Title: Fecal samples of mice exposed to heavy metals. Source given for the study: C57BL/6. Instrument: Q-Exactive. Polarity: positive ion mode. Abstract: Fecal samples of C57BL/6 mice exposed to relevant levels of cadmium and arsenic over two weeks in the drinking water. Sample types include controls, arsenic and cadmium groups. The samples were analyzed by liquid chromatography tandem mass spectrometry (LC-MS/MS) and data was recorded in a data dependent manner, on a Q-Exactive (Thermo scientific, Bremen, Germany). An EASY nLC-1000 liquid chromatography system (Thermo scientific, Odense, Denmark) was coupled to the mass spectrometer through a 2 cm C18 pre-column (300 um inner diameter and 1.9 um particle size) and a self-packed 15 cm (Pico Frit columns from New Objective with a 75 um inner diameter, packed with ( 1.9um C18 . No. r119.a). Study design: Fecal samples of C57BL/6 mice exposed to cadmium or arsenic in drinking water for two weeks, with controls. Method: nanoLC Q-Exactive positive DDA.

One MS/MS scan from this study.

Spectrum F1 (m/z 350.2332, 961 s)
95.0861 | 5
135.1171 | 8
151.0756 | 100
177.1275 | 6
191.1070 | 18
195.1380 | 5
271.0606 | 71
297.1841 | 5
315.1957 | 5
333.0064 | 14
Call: C20H32NO4+; most likely C20H28O4 as [M+NH4]+. No structure assigned. Confidence 0.98.
Assigned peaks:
- 315.1957 C20H27O3+ loss of H2O + NH3
- 195.1380 C12H19O2+ loss of C8H13NO2
- 191.1070 C12H15O2+ loss of C8H17NO2
- 177.1275 C12H17O+ loss of C8H15NO3
- 151.0756 C9H11O2+ loss of C11H21NO2
- 135.1171 C10H15+
- 95.0861 C7H11+
Possible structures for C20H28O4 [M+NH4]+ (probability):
- 7'-carboxy-gamma-tocotrienol, CC(=CCCC1(C)CCc2cc(O)c(C)c(C)c2O1)CCC(=O)O 43%
- not listed 57%
